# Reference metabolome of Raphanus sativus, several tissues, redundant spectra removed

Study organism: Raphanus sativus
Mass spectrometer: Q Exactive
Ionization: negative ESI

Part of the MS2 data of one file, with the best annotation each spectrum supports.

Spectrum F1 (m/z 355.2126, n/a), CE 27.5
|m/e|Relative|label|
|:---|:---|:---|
|57.034|3.00||
|59.014|10.90|C2H3O2-|
|71.014|8.80|C3H3O2-|
|74.025|3.10||
|96.960|6.60||
|97.066|4.10|C6H9O-|
|113.097|3.50||
|123.082|40.31|C8H11O-|
|137.097|3.30||
|139.113|3.10||
|141.092|4.40|C8H13O2-|
|165.128|11.10|C11H17O-|
|187.077|16.89|C12H11O2-|
|219.176|9.40|C15H23O-|
|237.187|3.10||
|239.163|3.70||
|245.154|3.60||
|263.165|28.81||
|281.176|100.00|C16H25O4-|
|282.180|8.50||
|311.165|4.70||
|355.211|5.30|C19H31O6- precursor|
What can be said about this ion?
The ion is C19H31O6-. Likely class: Fatty Acyls.

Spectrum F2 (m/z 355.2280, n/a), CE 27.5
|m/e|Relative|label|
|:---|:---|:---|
|122.037|12.00|C7H6O2-•|
|135.045|29.39|C8H7O2-|
|149.097|8.10|C10H13O-|
|151.076|3.50|C9H11O2-|
|161.097|9.70|C11H13O-|
|163.077|4.60|C10H11O2-|
|163.113|58.01|C11H15O-|
|164.084|16.70|C10H12O2-•|
|165.092|11.90|C10H13O2-|
|177.092|77.10|C11H13O2-|
|178.100|24.90|C11H14O2-•|
|179.108|87.21|C11H15O2-|
|180.111|5.30||
|191.108|14.50|C12H15O2-|
|193.087|9.00|C11H13O3-|
|298.158|54.49|C19H22O3-•|
|299.160|5.60||
|337.217|48.29|C23H29O2-|
|338.220|6.50||
|340.204|85.40||
|341.208|12.20||
|355.228|100.00|C23H31O3- precursor|
Annotation?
Ion C23H31O3-, likely [M-H]- of C23H32O3; structure open.

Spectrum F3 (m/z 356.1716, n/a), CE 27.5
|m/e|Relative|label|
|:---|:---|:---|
|61.988|100.00||
|71.014|2.40||
|85.030|3.00||
|115.109|2.10||
|121.030|7.30|C7H5O2-|
|133.014|3.00||
Annotation?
The ion is C17H26NO7-.

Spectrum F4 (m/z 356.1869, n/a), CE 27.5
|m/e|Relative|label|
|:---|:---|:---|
|59.014|3.50||
|61.988|9.50||
|70.051|3.10||
|71.014|3.10||
|85.029|3.00||
|115.076|3.20||
|116.051|20.50|C8H6N-|
|121.030|14.79|C7H5O2-|
|165.128|24.69|C11H17O-|
|165.141|3.40||
|183.139|100.00|C11H19O2-|
|184.142|8.70||
|209.118|3.80||
|227.129|58.30|C12H19O4-|
|263.297|3.10||
|268.207|10.00|C19H26N-|
|294.186|64.70|C20H24NO-|
|295.191|6.80||
|312.197|76.81|C20H26NO2-|
|313.201|10.30||
|338.176|4.80|C21H24NO3-|
|356.187|77.88|C21H26NO4- precursor|
What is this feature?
Ion C21H26NO4-, likely [M-H]- of C21H27NO4; structure open.

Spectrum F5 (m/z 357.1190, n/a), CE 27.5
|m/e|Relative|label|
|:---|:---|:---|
|59.014|35.79|C2H3O2-|
|71.014|22.60|C3H3O2-|
|72.993|2.50||
|85.030|4.80|C4H5O2-|
|88.041|1.90||
|89.024|20.20|C3H5O3-|
|95.014|2.10||
|101.024|12.10|C4H5O3-|
|112.937|2.50||
|113.024|6.20|C5H5O3-|
|115.004|6.80|C4H3O4-|
|119.035|6.90|C4H7O4-|
|133.014|12.30|C4H5O5-|
|134.038|2.30||
|151.040|2.30||
|161.024|1.90||
|162.032|68.31|C9H6O3-•|
|163.038|5.30||
|177.056|100.00|C10H9O3-|
|178.059|5.00||
|195.067|6.60|C10H11O4-|
|241.018|4.10||
What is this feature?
Ion C16H21O9-, likely [M-H]- of C16H22O9; structure open.

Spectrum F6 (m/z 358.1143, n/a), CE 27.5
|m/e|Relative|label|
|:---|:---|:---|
|59.014|17.10|C2H3O2-|
|70.030|13.90|C3H4NO-|
|71.014|26.71|C3H3O2-|
|75.009|100.00|C2H3O3-|
|97.066|13.60|C6H9O-|
|98.025|54.79|C4H4NO2-|
|113.996|25.49|C4H2O4-•|
|114.020|26.61|C4H4NO3-|
|115.004|24.40|C4H3O4-|
|116.072|15.41|C5H10NO2-|
|122.098|13.79|C8H12N-|
|128.035|24.69|C5H6NO3-|
|130.087|33.20|C6H12NO2-|
|133.014|38.79|C4H5O5-|
|135.030|28.20|C4H7O5-|
|139.076|23.50|C8H11O2-|
|166.087|24.60|C9H12NO2-|
|184.098|23.00|C9H14NO3-|
|240.088|25.00|C11H14NO5-|
|268.083|41.89|C12H14NO6-|
|298.093|74.51|C13H16NO7-|
|340.188|13.70||
Which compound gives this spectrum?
The ion is best explained as C15H20NO9-.

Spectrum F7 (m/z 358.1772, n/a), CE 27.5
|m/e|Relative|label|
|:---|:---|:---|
|58.030|9.50|C2H4NO-|
|72.009|3.80|C2H2NO2-|
|74.025|44.31|C2H4NO2-|
|116.051|31.40|C8H6N-|
|126.093|3.80|C7H12NO-|
|129.103|51.51|C6H13N2O-|
|142.066|7.80|C10H8N-|
|143.119|52.29|C7H15N2O-|
|154.087|16.00|C8H12NO2-|
|155.119|2.40|C8H15N2O-|
|159.093|10.10|C10H11N2-|
|171.114|16.70|C8H15N2O2-|
|185.130|10.10|C9H17N2O2-|
|186.056|2.20||
|187.109|3.30|C8H15N2O3-|
|203.083|58.11|C11H11N2O2-|
|204.086|4.10||
|229.119|27.00|C10H17N2O4-|
|230.122|2.30||
|272.177|13.70|C16H22N3O-|
|314.187|11.50||
|358.177|100.00|C19H24N3O4- precursor|
Which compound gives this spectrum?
Ion C19H24N3O4-, likely [M-H]- of C19H25N3O4; structure open. Likely class: Carboxylic acids and derivatives.
Structure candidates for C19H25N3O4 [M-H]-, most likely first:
CC(C)NC(=O)CCCC(=O)NC(Cc1c[nH]c2ccccc12)C(=O)O, p=0.09
CCCCCC(=O)NCC(=O)NC(Cc1c[nH]c2ccccc12)C(=O)O, p=0.06
CC(=O)NCCCCCC(=O)NC(Cc1c[nH]c2ccccc12)C(=O)O (in silico), p=0.04
CCC(C)C(NC(C)=O)C(=O)NC(Cc1c[nH]c2ccccc12)C(=O)O (in silico), p=0.03
CC(=O)NC(CC(C)C)C(=O)NC(Cc1c[nH]c2ccccc12)C(=O)O (in silico), p=0.03
none of these, p=0.75

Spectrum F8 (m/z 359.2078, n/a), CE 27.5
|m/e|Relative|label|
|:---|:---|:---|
|59.014|100.00|C2H3O2-|
|60.017|1.40||
|61.988|2.00||
|71.014|5.10|C3H3O2-|
|71.090|1.60||
|73.030|1.50||
|85.030|2.20||
|95.014|1.00||
|101.025|3.30||
|113.025|1.10||
|161.024|2.70||
|161.045|1.20||
|243.198|1.60||
|317.196|1.40||
What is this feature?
Ion C18H31O7-, likely [M-H]- of C18H32O7; structure open.

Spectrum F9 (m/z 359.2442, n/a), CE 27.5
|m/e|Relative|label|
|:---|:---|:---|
|57.035|1.30||
|59.014|3.00||
|61.988|3.80||
|71.951|1.20||
|115.921|1.20||
|133.029|2.20||
|135.046|1.30||
|161.025|4.10||
|189.932|2.00||
|223.207|86.52|C15H27O-|
|224.210|7.80||
|241.218|2.50||
|250.850|1.10||
|267.167|1.60||
|267.197|65.09|C16H27O3-|
|268.199|5.60||
|285.207|100.00|C16H29O4-|
|286.211|11.50||
|359.244|49.61|C19H35O6- precursor|
What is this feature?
The ion is C19H35O6-.

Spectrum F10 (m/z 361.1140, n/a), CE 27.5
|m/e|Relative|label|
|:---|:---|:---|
|59.014|47.61|C2H3O2-|
|61.988|41.89||
|71.014|25.90|C3H3O2-|
|95.014|6.60|C5H3O2-|
|96.960|6.70||
|101.025|9.20|C4H5O3-|
|113.024|8.70|C5H5O3-|
|115.004|6.80|C4H3O4-|
|119.050|13.79|C8H7O-|
|123.009|100.00||
|124.017|8.90||
|133.014|9.40|C4H5O5-|
|135.045|11.90|C8H7O2-|
|137.024|13.60|C7H5O3-|
|138.032|86.08|C7H6O3-•|
|139.040|24.69|C7H7O3-|
|161.046|21.70|C6H9O5-|
|163.040|14.00|C9H7O3-|
|193.050|8.10|C10H9O4-|
|289.002|17.60||
|301.028|10.70||
|301.093|34.11|C13H17O8-|
Best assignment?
The ion is C15H21O10-. Likely class: Organooxygen compounds.

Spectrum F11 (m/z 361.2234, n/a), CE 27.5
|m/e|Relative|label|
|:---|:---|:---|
|59.014|100.00|C2H3O2-|
|60.017|1.30||
|69.994|3.00||
|71.014|2.60||
|85.030|1.60||
|101.025|2.40||
|113.025|1.20||
|161.045|1.10||
|319.215|2.40||
Identity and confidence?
Ion C18H33O7-, likely [M-H]- of C18H34O7; structure open. Likely class: Fatty Acyls.

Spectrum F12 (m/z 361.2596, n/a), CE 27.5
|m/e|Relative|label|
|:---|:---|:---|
|57.017|9.30||
|59.014|100.00|C2H3O2-|
|149.095|9.20||
|171.103|11.30|C9H15O3-|
|183.068|13.50|C9H11O4-|
|213.062|9.10||
|249.111|9.40||
|294.353|9.50||
Best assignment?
The ion is C19H37O6-.

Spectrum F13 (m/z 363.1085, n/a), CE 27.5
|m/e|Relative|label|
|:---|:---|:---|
|59.014|13.79|C2H3O2-|
|71.014|9.70|C3H3O2-|
|93.035|5.40|C6H5O-|
|96.960|7.60||
|108.022|23.00|C6H4O2-•|
|115.003|4.00|C4H3O4-|
|121.030|21.80|C7H5O2-|
|122.038|13.40|C7H6O2-•|
|123.046|16.50|C7H7O2-|
|133.014|4.40|C4H5O5-|
|149.024|42.21|C8H5O3-|
|150.032|100.00|C8H6O3-•|
|152.012|47.71|C7H4O4-•|
|164.048|8.70||
|165.056|98.88|C9H9O3-|
|166.059|7.30||
|167.035|76.12|C8H7O4-|
|180.043|5.90||
|195.066|52.69|C10H11O4-|
|247.118|5.80||
|256.074|11.40|C15H12O4-•|
|315.087|41.31|C17H15O6-|
Annotation?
The ion is C18H19O8-. Likely class: Benzene and substituted derivatives.

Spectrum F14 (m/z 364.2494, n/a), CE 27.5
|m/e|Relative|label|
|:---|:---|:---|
|50.925|1.00||
|59.014|4.90|C2H3O2-|
|61.988|1.30||
|71.014|1.30||
|147.935|1.00||
|170.021|1.10||
|272.276|1.10||
|277.217|100.00|C18H29O2-|
|278.221|12.70||
What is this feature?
The ion is C21H34NO4-.

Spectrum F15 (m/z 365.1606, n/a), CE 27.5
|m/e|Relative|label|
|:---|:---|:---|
|59.014|15.00|C2H3O2-|
|61.988|1.10||
|70.023|2.40||
|71.014|30.49|C3H3O2-|
|75.009|1.70||
|96.960|2.20||
|113.024|1.00||
|115.004|13.70|C4H3O4-|
|133.014|3.70||
|143.108|11.40|C8H15O2-|
|152.036|2.70||
|161.133|3.00||
|187.149|14.79|C14H19-|
|205.124|4.40|C13H17O2-|
|249.112|2.90||
|249.150|100.00|C15H21O3-|
|250.153|9.40||
Which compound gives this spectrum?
Ion C19H25O7-, likely [M-H]- of C19H26O7; structure open.

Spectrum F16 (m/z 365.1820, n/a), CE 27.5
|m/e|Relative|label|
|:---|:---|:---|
|59.014|100.00|C2H3O2-|
|60.017|1.60||
What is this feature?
The ion is C16H29O9-.

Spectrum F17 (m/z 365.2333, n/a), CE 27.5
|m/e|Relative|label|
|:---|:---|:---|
|57.976|1.60||
|59.014|7.70|C2H3O2-|
|61.988|3.10||
|71.014|1.60||
|83.050|2.50||
|98.048|1.50||
|111.081|4.10|C7H11O-|
|121.102|4.10|C9H13-|
|125.097|2.20||
|146.966|1.90||
|177.128|1.80||
|179.107|1.80||
|185.119|3.60||
|195.139|4.40|C12H19O2-|
|209.119|1.50||
|247.207|2.50||
|252.054|1.70||
|273.186|2.40||
|291.197|100.00|C18H27O3-|
|292.201|11.50||
|338.721|1.50||
|365.234|3.10|C21H33O5- precursor|
What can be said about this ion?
The ion is C21H33O5-. Likely class: Fatty Acyls.

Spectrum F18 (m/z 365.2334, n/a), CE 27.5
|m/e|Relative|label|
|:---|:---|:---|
|57.034|1.00||
|59.014|7.50|C2H3O2-|
|111.082|10.40|C7H11O-|
|153.128|1.10||
|167.107|2.30||
|177.129|1.60||
|179.108|2.10||
|195.139|6.10|C12H19O2-|
|247.207|2.50||
|273.187|2.00||
|278.757|1.00||
|291.197|100.00|C18H27O3-|
|292.200|11.00||
|365.237|1.80|C21H33O5- precursor|
Annotation?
The ion is C21H33O5-. Likely class: Fatty Acyls.

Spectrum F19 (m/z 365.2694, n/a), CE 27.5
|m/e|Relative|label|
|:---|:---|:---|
|59.014|4.30|C2H3O2-|
|116.929|1.90||
|119.887|1.30||
|224.042|1.40||
|277.173|1.30||
|283.264|2.20|C18H35O2-|
|333.244|5.30|C21H33O3-|
|343.733|1.30||
|365.270|100.00|C22H37O4- precursor|
What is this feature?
The ion is C22H37O4-.

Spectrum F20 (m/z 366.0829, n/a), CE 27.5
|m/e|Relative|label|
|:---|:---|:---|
|116.051|3.90||
|160.040|100.00|C9H6NO2-|
|161.044|5.40||
|204.030|4.40|C10H6NO4-|
|366.083|17.80|C16H16NO9- precursor|
Which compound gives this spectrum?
Ion C16H16NO9-, likely [M-H]- of C16H17NO9; structure open.
Structure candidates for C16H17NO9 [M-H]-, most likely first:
Xanthurenate-8-O-glucoside, O=C(O)c1cc(O)c2cccc(OC3OC(CO)C(O)C(O)C3O)c2n1, p=0.35
Zeanoside B, O=C(O)c1cc(=O)[nH]c2c(OC3OC(CO)C(O)C(O)C3O)cccc12, p=0.16
O=C(O)c1cc(OC2OC(CO)C(O)C(O)C2O)nc2c(O)cccc12 (in silico), p=0.03
none of these, p=0.46
